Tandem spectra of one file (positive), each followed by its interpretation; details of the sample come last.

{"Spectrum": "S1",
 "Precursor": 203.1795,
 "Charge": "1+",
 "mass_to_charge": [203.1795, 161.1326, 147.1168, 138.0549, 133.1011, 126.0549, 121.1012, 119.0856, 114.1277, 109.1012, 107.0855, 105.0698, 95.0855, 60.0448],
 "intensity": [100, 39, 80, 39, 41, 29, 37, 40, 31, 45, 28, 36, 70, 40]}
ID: Composition C15H23+; not identified further. Elutes at 4.1 min.
Peaks: 95.0855 C7H11+; 105.0698 C8H9+ (loss of C7H14); 107.0855 C8H11+ (loss of C7H12); 109.1012 C8H13+ (loss of C7H10); 119.0856 C9H11+ (loss of C6H12); 121.1012 C9H13+ (loss of C6H10); 133.1011 C10H13+ (loss of C5H10); 147.1168 C11H15+ (loss of C4H8); 161.1326 C12H17+ (loss of C3H6); 203.1795 precursor

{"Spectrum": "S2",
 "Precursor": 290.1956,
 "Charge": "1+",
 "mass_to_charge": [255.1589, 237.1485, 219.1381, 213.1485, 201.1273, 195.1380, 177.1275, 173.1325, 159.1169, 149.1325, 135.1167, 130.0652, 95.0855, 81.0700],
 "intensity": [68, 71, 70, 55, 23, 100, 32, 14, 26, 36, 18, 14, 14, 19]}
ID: Composition C14H28NO5+; not identified further. Elutes at 4.2 min.
Peaks: 81.0700 C6H9+; 95.0855 C7H11+; 135.1167 C10H15+; 149.1325 C11H17+; 159.1169 C12H15+; 173.1325 C13H17+; 177.1275 C12H17O+; 195.1380 C12H19O2+ (loss of C2H9NO3); 201.1273 C14H17O+ (loss of H11NO4); 213.1485 C12H21O3+ (loss of C2H7NO2); 219.1381 C14H19O2+ (loss of H9NO3); 237.1485 C14H21O3+ (loss of 2 H2O + NH3); 255.1589 C14H23O4+ (loss of H2O + NH3)

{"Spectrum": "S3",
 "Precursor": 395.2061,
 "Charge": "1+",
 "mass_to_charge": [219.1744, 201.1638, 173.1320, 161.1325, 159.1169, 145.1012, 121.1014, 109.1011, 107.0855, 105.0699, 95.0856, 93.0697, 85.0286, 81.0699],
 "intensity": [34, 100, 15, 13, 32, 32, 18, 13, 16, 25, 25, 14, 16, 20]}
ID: Tentative composition C21H31O7+. Elutes at 4.0 min.
Peaks: 81.0699 C6H9+; 85.0286 C4H5O2+; 93.0697 C7H9+; 95.0856 C7H11+; 105.0699 C8H9+; 107.0855 C8H11+; 109.1011 C8H13+; 121.1014 C9H13+; 145.1012 C11H13+; 159.1169 C12H15+; 161.1325 C12H17+; 173.1320 C13H17+; 201.1638 C15H21+; 219.1744 C15H23O+

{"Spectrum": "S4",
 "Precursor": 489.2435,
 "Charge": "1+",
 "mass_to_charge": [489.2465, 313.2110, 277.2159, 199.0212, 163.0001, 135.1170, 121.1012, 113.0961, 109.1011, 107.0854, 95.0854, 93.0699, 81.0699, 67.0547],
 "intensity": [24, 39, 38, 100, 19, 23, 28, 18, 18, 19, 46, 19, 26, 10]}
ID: Androsterone glucuronide, CC12CCC3C(CCC4CC(OC5OC(C(=O)O)C(O)C(O)C5O)CCC43C)C1CCC2=O or a close isomer (C25H38O8, [M+Na]+). Elutes at 4.6 min.
Ranked candidates for C25H38O8 [M+Na]+: Androsterone glucuronide, CC12CCC3C(CCC4CC(OC5OC(C(=O)O)C(O)C(O)C5O)CCC43C)C1CCC2=O, p=0.47; 5alpha-dihydrotestosterone 17-O-(beta-glucuronate), CC12CCC(=O)CC1CCC1C2CCC2(C)C(OC3OC(C(=O)O)C(O)C(O)C3O)CCC12, p=0.05; none of these, p=0.48
Peaks: 67.0547 C5H7+; 81.0699 C6H9+; 93.0699 C7H9+; 95.0854 C7H11+; 107.0854 C8H11+; 109.1011 C8H13+; 113.0961 C7H13O+; 121.1012 C9H13+; 135.1170 C10H15+; 163.0001 C6H4NaO4+; 199.0212 C6H8NaO6+; 277.2159 C18H29O2+; 489.2465 precursor

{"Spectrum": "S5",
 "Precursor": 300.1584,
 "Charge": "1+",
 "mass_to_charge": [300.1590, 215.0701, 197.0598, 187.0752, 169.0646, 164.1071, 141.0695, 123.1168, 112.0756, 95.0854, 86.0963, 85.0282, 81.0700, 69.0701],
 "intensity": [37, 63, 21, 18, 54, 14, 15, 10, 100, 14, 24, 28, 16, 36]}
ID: C18H22NO3+; most likely C18H21NO3 as [M+H]+. No structure assigned. Elutes at 4.5 min.
Ranked candidates for C18H21NO3 [M+H]+: O=C(C=CC=CC=Cc1ccc(O)c(O)c1)N1CCCCC1, p=0.44; O=C(CC=CC=Cc1ccc2c(c1)OCO2)N1CCCCC1, p=0.03; none of these, p=0.53
Peaks: 69.0701 C5H9+; 81.0700 C6H9+; 85.0282 C4H5O2+; 86.0963 C5H12N+; 95.0854 C7H11+; 112.0756 C6H10NO+; 123.1168 C9H15+; 141.0695 C11H9+; 164.1071 C10H14NO+; 169.0646 C12H9O+; 187.0752 C12H11O2+; 197.0598 C13H9O2+; 215.0701 C13H11O3+ (loss of C5H11N); 300.1590 precursor

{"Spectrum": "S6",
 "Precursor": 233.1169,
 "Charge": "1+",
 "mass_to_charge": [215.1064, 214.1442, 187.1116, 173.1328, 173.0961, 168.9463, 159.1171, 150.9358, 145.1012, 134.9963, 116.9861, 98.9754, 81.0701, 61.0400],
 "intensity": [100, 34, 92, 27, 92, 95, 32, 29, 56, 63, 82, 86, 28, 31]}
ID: Composition C14H17O3+; not identified further. Elutes at 4.3 min.
Ranked candidates for C14H16O3 [M+H]+: fraxinellone, CC1=C2C(=O)OC(c3ccoc3)C2(C)CCC1, p=0.10; CC1=C2C(=O)OC(c3ccco3)C2(C)CCC1, p=0.09; Mexicanin E, C=C1C(=O)OC2CC(C)C3C=CC(=O)C3CC12, p=0.09; none of these, p=0.72
Peaks: 81.0701 C6H9+; 145.1012 C11H13+ (loss of C3H4O3); 159.1171 C12H15+ (loss of C2H2O3); 173.0961 C12H13O+ (loss of C2H4O2); 187.1116 C13H15O+ (loss of CH2O2); 215.1064 C14H15O2+ (loss of H2O)

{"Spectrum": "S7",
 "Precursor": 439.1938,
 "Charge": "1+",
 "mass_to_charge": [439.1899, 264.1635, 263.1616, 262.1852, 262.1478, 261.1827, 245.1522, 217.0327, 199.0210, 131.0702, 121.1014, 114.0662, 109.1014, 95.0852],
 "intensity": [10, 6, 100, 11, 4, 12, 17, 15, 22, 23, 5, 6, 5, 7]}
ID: C20H32NaO9+; most likely C20H32O9 as [M+Na]+. No structure assigned. Elutes at 4.2 min.
Peaks: 95.0852 C7H11+; 109.1014 C8H13+; 121.1014 C9H13+; 131.0702 C6H11O3+; 199.0210 C6H8NaO6+; 217.0327 C6H10NaO7+; 261.1827 C15H26NaO2+; 263.1616 C14H24NaO3+; 439.1899 precursor

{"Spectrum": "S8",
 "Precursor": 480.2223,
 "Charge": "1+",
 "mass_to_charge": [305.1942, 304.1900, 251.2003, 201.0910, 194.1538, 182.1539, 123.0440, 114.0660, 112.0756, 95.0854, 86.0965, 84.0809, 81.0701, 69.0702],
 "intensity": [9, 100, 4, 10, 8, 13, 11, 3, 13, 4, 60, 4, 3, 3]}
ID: C24H34NO9+; most likely C24H33NO9 as [M+H]+. No structure assigned. Elutes at 4.1 min.
Peaks: 84.0809 C5H10N+; 86.0965 C5H12N+; 95.0854 C7H11+; 112.0756 C6H10NO+; 123.0440 C7H7O2+; 182.1539 C11H20NO+; 194.1538 C12H20NO+; 201.0910 C13H13O2+; 304.1900 C18H26NO3+

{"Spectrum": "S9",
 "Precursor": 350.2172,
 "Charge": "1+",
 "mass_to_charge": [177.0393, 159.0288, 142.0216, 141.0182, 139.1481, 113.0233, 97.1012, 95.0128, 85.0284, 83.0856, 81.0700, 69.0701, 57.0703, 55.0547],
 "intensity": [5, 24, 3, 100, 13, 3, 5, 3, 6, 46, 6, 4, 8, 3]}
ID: C16H32NO7+; most likely C16H28O7 as [M+NH4]+. No structure assigned. Class: Organooxygen compounds. Elutes at 4.2 min.
Ranked candidates for C16H28O7 [M+NH4]+: CC1CCC(C(C)C)C(OC2OC(C(=O)O)C(O)C(O)C2O)C1, p=0.27; none of these, p=0.73
Peaks: 57.0703 C4H9+; 69.0701 C5H9+; 81.0700 C6H9+; 83.0856 C6H11+; 85.0284 C4H5O2+; 97.1012 C7H13+; 139.1481 C10H19+; 141.0182 C6H5O4+; 159.0288 C6H7O5+; 177.0393 C6H9O6+

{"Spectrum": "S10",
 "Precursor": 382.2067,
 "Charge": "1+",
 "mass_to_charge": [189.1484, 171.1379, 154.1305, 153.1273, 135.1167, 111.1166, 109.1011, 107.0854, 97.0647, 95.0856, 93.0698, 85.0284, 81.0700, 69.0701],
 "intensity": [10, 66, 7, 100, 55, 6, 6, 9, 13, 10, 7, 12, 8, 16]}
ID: C16H32NO9+; most likely C16H28O9 as [M+NH4]+. No structure assigned. Elutes at 4.0 min.
Peaks: 69.0701 C5H9+; 81.0700 C6H9+; 85.0284 C4H5O2+; 93.0698 C7H9+; 95.0856 C7H11+; 97.0647 C6H9O+; 107.0854 C8H11+; 109.1011 C8H13+; 111.1166 C8H15+; 135.1167 C10H15+; 153.1273 C10H17O+; 171.1379 C10H19O2+; 189.1484 C10H21O3+

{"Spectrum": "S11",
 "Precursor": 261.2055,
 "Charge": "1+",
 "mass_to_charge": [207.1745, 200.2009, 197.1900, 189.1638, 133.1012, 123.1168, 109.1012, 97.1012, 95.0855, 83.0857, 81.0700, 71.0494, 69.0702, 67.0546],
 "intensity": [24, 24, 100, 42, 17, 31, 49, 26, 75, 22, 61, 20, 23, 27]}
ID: Level 3: related to the [M+H]+ ion of Brassylic acid, O=C(O)CCCCCCCCCCCC(=O)O, with +CH4 (+16.0313 Da). Ion C14H29O4+, neutral C14H28O4. The formula is firmer than the structure. Elutes at 4.2 min.
Peaks: 67.0546 C5H7+; 69.0702 C5H9+; 71.0494 C4H7O+; 81.0700 C6H9+; 83.0857 C6H11+; 95.0855 C7H11+; 97.1012 C7H13+; 109.1012 C8H13+; 123.1168 C9H15+; 189.1638 C14H21+ (loss of H8O4); 197.1900 C13H25O+ (loss of CH2O2 + H2O); 207.1745 C14H23O+ (loss of 3 H2O)

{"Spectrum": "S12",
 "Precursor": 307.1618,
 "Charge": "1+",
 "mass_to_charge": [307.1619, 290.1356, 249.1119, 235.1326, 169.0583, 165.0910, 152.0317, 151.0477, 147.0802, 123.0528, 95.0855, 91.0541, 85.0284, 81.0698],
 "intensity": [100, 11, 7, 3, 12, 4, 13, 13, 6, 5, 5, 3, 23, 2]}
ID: C14H24N2NaO4+; most likely C14H24N2O4 as [M+Na]+. No structure assigned. Elutes at 3.8 min.
Peaks: 81.0698 C6H9+; 85.0284 C4H5O2+; 91.0541 C7H7+; 95.0855 C7H11+; 123.0528 C4H8N2NaO+; 147.0802 C10H11O+; 151.0477 C5H8N2NaO2+; 152.0317 C5H7NNaO3+; 165.0910 C10H13O2+; 169.0583 C5H10N2NaO3+; 235.1326 C14H19O3+ (loss of H5N2NaO); 290.1356 C14H21NNaO4+ (loss of NH3); 307.1619 precursor

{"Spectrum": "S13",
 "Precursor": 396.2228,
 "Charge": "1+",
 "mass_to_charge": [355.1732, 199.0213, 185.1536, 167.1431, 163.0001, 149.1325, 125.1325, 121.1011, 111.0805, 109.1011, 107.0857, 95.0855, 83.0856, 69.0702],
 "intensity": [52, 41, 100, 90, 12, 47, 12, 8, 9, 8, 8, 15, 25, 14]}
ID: C17H34NO9+; most likely C17H30O9 as [M+NH4]+. No structure assigned. Elutes at 4.2 min.
Peaks: 69.0702 C5H9+; 83.0856 C6H11+; 95.0855 C7H11+; 107.0857 C8H11+; 109.1011 C8H13+; 111.0805 C7H11O+; 121.1011 C9H13+; 125.1325 C9H17+; 149.1325 C11H17+; 167.1431 C11H19O+; 185.1536 C11H21O2+

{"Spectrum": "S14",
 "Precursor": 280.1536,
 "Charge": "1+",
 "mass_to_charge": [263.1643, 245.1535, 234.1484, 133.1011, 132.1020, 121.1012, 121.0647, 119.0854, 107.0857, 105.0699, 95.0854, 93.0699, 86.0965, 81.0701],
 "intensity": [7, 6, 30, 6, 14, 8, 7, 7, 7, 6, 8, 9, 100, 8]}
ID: Composition C15H22NO4+; not identified further. Elutes at 4.2 min.
Peaks: 81.0701 C6H9+; 86.0965 C5H12N+; 93.0699 C7H9+; 95.0854 C7H11+; 105.0699 C8H9+; 107.0857 C8H11+; 119.0854 C9H11+; 121.0647 C8H9O+; 121.1012 C9H13+; 132.1020 C6H14NO2+; 133.1011 C10H13+; 234.1484 C14H20NO2+ (loss of CH2O2)

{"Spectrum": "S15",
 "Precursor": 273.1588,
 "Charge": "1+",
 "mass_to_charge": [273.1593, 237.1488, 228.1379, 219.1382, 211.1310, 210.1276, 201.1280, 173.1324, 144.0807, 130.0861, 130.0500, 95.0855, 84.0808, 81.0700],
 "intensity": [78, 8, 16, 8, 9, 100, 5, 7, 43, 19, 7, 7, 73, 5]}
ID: C16H21N2O2+; most likely C16H20N2O2 as [M+H]+. No structure assigned. Elutes at 3.7 min.
Peaks: 81.0700 C6H9+; 84.0808 C5H10N+; 95.0855 C7H11+; 130.0861 C6H12NO2+; 144.0807 C10H10N+; 173.1324 C13H17+; 201.1280 C14H17O+ (loss of C2H4N2O); 210.1276 C15H16N+ (loss of CH5NO2); 219.1382 C14H19O2+ (loss of C2H2N2); 228.1379 C15H18NO+ (loss of CH3NO); 273.1593 precursor

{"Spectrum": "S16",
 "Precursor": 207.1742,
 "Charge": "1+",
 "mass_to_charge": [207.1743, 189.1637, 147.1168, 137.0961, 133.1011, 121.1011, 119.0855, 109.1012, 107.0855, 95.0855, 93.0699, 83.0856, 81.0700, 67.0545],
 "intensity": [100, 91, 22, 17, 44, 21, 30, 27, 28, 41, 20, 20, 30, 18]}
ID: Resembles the [M+H]+ spectrum of b-Caryophyllene oxide (C=C1CCC2OC2(C)CCC2C1CC2(C)C, m/z 221.1900); the precursor differs by -CH2. That gives C14H22O ([M+H]+). Most simply one CH2 fewer (demethylated form or lower homolog), position undetermined. The formula is firmer than the structure. Co-elutes with S11, which gives this ion as a fragment: possibly formed in the source. Elutes at 4.2 min.
Peaks: 67.0545 C5H7+; 81.0700 C6H9+; 83.0856 C6H11+; 93.0699 C7H9+; 95.0855 C7H11+; 107.0855 C8H11+; 109.1012 C8H13+ (loss of C6H10O); 119.0855 C9H11+ (loss of C5H12O); 121.1011 C9H13+ (loss of C5H10O); 133.1011 C10H13+ (loss of C4H10O); 137.0961 C9H13O+ (loss of C5H10); 147.1168 C11H15+ (loss of C3H8O); 189.1637 C14H21+ (loss of H2O); 207.1743 precursor

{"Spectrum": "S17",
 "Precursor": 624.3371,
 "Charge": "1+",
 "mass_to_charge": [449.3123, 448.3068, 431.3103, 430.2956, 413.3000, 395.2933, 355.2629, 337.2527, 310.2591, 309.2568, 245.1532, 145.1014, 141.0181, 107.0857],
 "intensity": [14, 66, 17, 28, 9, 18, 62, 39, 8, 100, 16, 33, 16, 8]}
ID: C32H50NO11+; most likely C32H49NO11 as [M+H]+. No structure assigned. Elutes at 4.3 min.
Peaks: 107.0857 C8H11+; 141.0181 C6H5O4+; 145.1014 C11H13+; 245.1532 C16H21O2+; 309.2568 C23H33+; 337.2527 C24H33O+; 355.2629 C24H35O2+; 395.2933 C27H39O2+; 430.2956 C26H40NO4+; 448.3068 C26H42NO5+

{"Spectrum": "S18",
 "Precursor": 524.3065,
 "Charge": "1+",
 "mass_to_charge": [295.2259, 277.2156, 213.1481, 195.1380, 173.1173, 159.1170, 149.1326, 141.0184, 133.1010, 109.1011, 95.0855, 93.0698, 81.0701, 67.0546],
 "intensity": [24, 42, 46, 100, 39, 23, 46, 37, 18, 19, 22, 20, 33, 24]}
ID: C24H46NO11+; most likely C24H42O11 as [M+NH4]+. No structure assigned. Class: Fatty Acyls. Elutes at 4.1 min.
Peaks: 67.0546 C5H7+; 81.0701 C6H9+; 93.0698 C7H9+; 95.0855 C7H11+; 109.1011 C8H13+; 133.1010 C10H13+; 141.0184 C6H5O4+; 149.1326 C11H17+; 159.1170 C12H15+; 173.1173 C9H17O3+; 195.1380 C12H19O2+; 213.1481 C12H21O3+; 277.2156 C18H29O2+; 295.2259 C18H31O3+

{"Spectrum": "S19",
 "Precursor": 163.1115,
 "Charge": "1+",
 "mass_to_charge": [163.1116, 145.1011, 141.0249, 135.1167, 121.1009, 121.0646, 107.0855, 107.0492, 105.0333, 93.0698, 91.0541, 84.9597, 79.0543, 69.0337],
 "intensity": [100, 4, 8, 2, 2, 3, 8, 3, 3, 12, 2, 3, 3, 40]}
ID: Composition C11H15O+; not identified further. Elutes at 4.1 min.
Peaks: 69.0337 C4H5O+ (loss of C7H10); 79.0543 C6H7+ (loss of C5H8O); 91.0541 C7H7+ (loss of C4H8O); 93.0698 C7H9+ (loss of C4H6O); 105.0333 C7H5O+ (loss of C4H10); 107.0492 C7H7O+ (loss of C4H8); 107.0855 C8H11+ (loss of C3H4O); 121.0646 C8H9O+ (loss of C3H6); 121.1009 C9H13+ (loss of C2H2O); 135.1167 C10H15+ (loss of CO); 145.1011 C11H13+ (loss of H2O); 163.1116 precursor

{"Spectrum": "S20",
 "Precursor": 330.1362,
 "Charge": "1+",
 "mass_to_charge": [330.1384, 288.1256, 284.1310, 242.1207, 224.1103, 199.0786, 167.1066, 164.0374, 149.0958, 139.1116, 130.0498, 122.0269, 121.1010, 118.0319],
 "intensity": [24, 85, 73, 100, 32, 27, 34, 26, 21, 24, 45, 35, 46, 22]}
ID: C15H24NO5S+; most likely C15H23NO5S as [M+H]+. No structure assigned. Class: Carboxylic acids and derivatives. Elutes at 3.9 min.
Peaks: 118.0319 C4H8NOS+; 121.1010 C9H13+; 122.0269 C3H8NO2S+; 130.0498 C5H8NO3+; 139.1116 C9H15O+; 149.0958 C10H13O+; 164.0374 C5H10NO3S+; 167.1066 C10H15O2+; 199.0786 C10H15O2S+; 224.1103 C12H18NOS+; 242.1207 C12H20NO2S+ (loss of C3H4O3); 284.1310 C14H22NO3S+ (loss of CH2O2); 288.1256 C13H22NO4S+ (loss of C2H2O); 330.1384 precursor

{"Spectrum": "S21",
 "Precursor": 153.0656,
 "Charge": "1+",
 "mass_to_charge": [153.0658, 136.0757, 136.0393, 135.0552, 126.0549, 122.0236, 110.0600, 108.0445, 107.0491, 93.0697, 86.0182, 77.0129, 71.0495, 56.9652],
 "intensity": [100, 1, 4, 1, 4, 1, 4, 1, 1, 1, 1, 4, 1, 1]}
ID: Composition C7H9N2O2+; not identified further. Elutes at 4.0 min.
Peaks: 71.0495 C4H7O+ (loss of C3H2N2O); 77.0129 C4HN2+ (loss of C3H8O2); 108.0445 C6H6NO+ (loss of CH3NO); 110.0600 C6H8NO+ (loss of HNCO); 122.0236 C6H4NO2+ (loss of CH5N); 126.0549 C6H8NO2+ (loss of HCN); 135.0552 C7H7N2O+ (loss of H2O); 136.0393 C7H6NO2+ (loss of NH3); 153.0658 precursor

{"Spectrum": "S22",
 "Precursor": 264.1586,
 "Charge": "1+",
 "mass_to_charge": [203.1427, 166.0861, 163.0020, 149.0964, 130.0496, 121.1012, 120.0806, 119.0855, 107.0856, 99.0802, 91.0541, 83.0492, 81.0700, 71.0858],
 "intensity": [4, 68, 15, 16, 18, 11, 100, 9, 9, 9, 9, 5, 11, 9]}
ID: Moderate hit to Phe-C6:0, CCCCCC(=O)NC(Cc1ccccc1)C(=O)O; C15H21NO3 as [M+H]+. The formula is firmer than the structure. Elutes at 4.5 min.
Peaks: 71.0858 C5H11+; 81.0700 C6H9+; 91.0541 C7H7+; 99.0802 C6H11O+; 107.0856 C8H11+; 119.0855 C9H11+; 120.0806 C8H10N+; 121.1012 C9H13+; 130.0496 C5H8NO3+; 166.0861 C9H12NO2+ (loss of C6H10O); 203.1427 C14H19O+ (loss of CH3NO2)

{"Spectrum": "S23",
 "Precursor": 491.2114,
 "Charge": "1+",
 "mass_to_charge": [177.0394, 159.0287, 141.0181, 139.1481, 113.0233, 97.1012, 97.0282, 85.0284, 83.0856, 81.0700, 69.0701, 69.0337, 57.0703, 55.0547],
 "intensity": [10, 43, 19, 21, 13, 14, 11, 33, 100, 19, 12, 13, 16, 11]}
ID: Tentative composition C22H35O12+. Elutes at 3.7 min.
Peaks: 55.0547 C4H7+; 57.0703 C4H9+; 69.0337 C4H5O+; 69.0701 C5H9+; 81.0700 C6H9+; 83.0856 C6H11+; 85.0284 C4H5O2+; 97.0282 C5H5O2+; 97.1012 C7H13+; 113.0233 C5H5O3+; 139.1481 C10H19+; 141.0181 C6H5O4+; 159.0287 C6H7O5+; 177.0394 C6H9O6+

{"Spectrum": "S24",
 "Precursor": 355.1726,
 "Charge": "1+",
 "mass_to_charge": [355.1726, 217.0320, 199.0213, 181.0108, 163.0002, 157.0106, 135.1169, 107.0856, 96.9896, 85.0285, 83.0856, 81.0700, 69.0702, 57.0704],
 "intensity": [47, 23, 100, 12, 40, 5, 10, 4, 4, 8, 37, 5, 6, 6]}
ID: C16H28NaO7+; most likely C16H28O7 as [M+Na]+. No structure assigned. Class: Organooxygen compounds. Elutes at 4.2 min.
Ranked candidates for C16H28O7 [M+Na]+: CC1CCC(C(C)C)C(OC2OC(C(=O)O)C(O)C(O)C2O)C1, p=0.42; none of these, p=0.58
Peaks: 57.0704 C4H9+; 69.0702 C5H9+; 81.0700 C6H9+; 83.0856 C6H11+; 85.0285 C4H5O2+; 135.1169 C10H15+; 157.0106 C4H6NaO5+; 181.0108 C6H6NaO5+; 199.0213 C6H8NaO6+; 217.0320 C6H10NaO7+; 355.1726 precursor

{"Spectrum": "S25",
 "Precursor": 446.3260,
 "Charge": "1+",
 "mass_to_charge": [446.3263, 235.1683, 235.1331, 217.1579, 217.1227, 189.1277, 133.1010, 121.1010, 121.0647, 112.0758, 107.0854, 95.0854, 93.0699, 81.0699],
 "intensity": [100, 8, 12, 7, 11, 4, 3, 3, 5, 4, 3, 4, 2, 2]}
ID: Composition C27H44NO4+; not identified further. Elutes at 4.0 min.
Peaks: 81.0699 C6H9+; 93.0699 C7H9+; 95.0854 C7H11+; 107.0854 C8H11+; 112.0758 C6H10NO+; 121.0647 C8H9O+; 121.1010 C9H13+; 133.1010 C10H13+; 189.1277 C13H17O+; 217.1227 C14H17O2+; 217.1579 C15H21O+; 235.1331 C14H19O3+; 235.1683 C15H23O2+; 446.3263 precursor

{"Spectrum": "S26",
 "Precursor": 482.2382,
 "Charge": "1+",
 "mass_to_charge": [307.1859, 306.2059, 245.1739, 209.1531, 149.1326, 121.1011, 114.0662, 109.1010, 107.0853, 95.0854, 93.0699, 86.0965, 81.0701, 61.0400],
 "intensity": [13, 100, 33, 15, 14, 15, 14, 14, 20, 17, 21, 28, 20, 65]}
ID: Composition C24H36NO9+; not identified further. This ion alone may not settle the call. Elutes at 4.3 min.
Peaks: 81.0701 C6H9+; 86.0965 C5H12N+; 93.0699 C7H9+; 95.0854 C7H11+; 107.0853 C8H11+; 109.1010 C8H13+; 121.1011 C9H13+; 149.1326 C11H17+; 209.1531 C13H21O2+; 245.1739 C13H25O4+; 306.2059 C18H28NO3+

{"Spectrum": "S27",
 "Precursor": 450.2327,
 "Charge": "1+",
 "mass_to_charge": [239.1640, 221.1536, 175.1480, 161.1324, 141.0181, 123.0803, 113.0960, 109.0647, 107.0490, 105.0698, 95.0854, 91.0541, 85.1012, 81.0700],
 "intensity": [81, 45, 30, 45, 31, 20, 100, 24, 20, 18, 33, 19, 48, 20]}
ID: C20H36NO10+; most likely C20H32O10 as [M+NH4]+. No structure assigned. Elutes at 3.7 min.
Peaks: 81.0700 C6H9+; 85.1012 C6H13+; 91.0541 C7H7+; 95.0854 C7H11+; 105.0698 C8H9+; 107.0490 C7H7O+; 109.0647 C7H9O+; 113.0960 C7H13O+; 123.0803 C8H11O+; 141.0181 C6H5O4+; 161.1324 C12H17+; 175.1480 C13H19+; 221.1536 C14H21O2+; 239.1640 C14H23O3+

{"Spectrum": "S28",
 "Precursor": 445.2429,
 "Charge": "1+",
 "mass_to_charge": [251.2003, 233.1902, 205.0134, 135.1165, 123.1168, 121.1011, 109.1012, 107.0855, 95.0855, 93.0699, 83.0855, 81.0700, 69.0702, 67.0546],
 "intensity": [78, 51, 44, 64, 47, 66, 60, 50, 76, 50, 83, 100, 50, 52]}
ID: Composition C22H37O9+; not identified further. Elutes at 4.4 min.
Peaks: 67.0546 C5H7+; 69.0702 C5H9+; 81.0700 C6H9+; 83.0855 C6H11+; 93.0699 C7H9+; 95.0855 C7H11+; 107.0855 C8H11+; 109.1012 C8H13+; 121.1011 C9H13+; 123.1168 C9H15+; 135.1165 C10H15+; 233.1902 C16H25O+; 251.2003 C16H27O2+

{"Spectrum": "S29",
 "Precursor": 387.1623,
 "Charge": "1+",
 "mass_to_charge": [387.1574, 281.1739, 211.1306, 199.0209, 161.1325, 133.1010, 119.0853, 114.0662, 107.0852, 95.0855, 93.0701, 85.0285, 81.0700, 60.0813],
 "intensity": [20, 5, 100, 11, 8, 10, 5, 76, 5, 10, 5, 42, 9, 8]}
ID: C16H28NaO9+; most likely C16H28O9 as [M+Na]+. No structure assigned. Elutes at 4.0 min.
Peaks: 81.0700 C6H9+; 85.0285 C4H5O2+; 93.0701 C7H9+; 95.0855 C7H11+; 107.0852 C8H11+; 119.0853 C9H11+; 133.1010 C10H13+; 161.1325 C12H17+; 199.0209 C6H8NaO6+; 211.1306 C10H20NaO3+

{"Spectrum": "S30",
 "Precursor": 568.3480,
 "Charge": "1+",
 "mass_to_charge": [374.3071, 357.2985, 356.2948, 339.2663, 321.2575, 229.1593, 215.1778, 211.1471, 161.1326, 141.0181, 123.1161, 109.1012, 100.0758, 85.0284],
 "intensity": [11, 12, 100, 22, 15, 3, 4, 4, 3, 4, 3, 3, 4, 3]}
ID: C30H50NO9+; most likely C30H49NO9 as [M+H]+. No structure assigned. Elutes at 4.6 min.
Ranked candidates for C30H49NO9 [M+H]+: CC(CCC(N)=O)C1CCC2C3CCC4CC(OC5OC(C(=O)O)C(O)C(O)C5O)CCC4(C)C3CC(O)C12C (in silico), p=0.20; none of these, p=0.80
Peaks: 100.0758 C5H10NO+; 141.0181 C6H5O4+; 211.1471 C16H19+; 356.2948 C24H38NO+

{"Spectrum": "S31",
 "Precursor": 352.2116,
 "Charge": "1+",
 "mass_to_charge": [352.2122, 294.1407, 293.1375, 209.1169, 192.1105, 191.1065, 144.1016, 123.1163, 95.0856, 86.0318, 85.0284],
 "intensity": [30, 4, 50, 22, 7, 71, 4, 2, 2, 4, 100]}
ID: Composition C19H30NO5+; not identified further. Elutes at 4.4 min.
Peaks: 85.0284 C4H5O2+; 191.1065 C12H15O2+; 209.1169 C12H17O3+; 293.1375 C16H21O5+ (loss of C3H9N); 352.2122 precursor

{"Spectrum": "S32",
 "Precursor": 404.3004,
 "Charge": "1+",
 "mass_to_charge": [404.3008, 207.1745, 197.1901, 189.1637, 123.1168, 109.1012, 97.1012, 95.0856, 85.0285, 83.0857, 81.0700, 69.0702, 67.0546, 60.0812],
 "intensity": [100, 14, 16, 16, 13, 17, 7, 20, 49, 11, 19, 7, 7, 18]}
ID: acylcarnitine; CAR 14:0;O2; C21H41NO6; [M+H]+. Elutes at 4.2 min.
Peaks: 60.0812 C3H10N+; 67.0546 C5H7+; 69.0702 C5H9+; 81.0700 C6H9+; 83.0857 C6H11+; 85.0285 C4H5O2+; 95.0856 C7H11+; 97.1012 C7H13+; 109.1012 C8H13+; 123.1168 C9H15+; 189.1637 C14H21+; 197.1901 C13H25O+; 207.1745 C14H23O+; 404.3008 precursor

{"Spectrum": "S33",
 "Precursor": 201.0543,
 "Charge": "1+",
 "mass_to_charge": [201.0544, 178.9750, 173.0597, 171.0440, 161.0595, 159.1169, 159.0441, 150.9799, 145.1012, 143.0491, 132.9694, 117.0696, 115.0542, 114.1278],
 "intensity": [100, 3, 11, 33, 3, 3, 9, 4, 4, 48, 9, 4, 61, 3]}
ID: Composition C12H9O3+; not identified further. Elutes at 3.9 min.
Ranked candidates: Piperic Acid, O=C(O)C=CC=Cc1ccc2c(c1)OCO2 as [M+H-H2O]+, p=0.30; 4-(1,3-benzodioxol-5-ylmethylidene)cyclobut-2-en-1-one, O=C1C=CC1=Cc1ccc2c(c1)OCO2 as [M+H]+, p=0.06; none of these, p=0.64
Peaks: 115.0542 C9H7+ (loss of C3H2O3); 117.0696 C9H9+ (loss of C3O3); 143.0491 C10H7O+ (loss of C2H2O2); 159.0441 C10H7O2+ (loss of C2H2O); 171.0440 C11H7O2+ (loss of CH2O); 173.0597 C11H9O2+ (loss of CO); 201.0544 precursor

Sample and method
Organism or sample type: Homo sapiens
Acquired on: Q Exactive
Study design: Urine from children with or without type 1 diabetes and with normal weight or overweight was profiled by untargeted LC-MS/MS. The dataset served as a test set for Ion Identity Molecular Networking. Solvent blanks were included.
This injection: clinical group: type 1 diabetes, overweight; method: C18 RP-UHPLC, positive mode, Q Exactive; material: urine
Dataset: IIN - Seed Urine Data
Keywords: Urine, Diabetes, Human
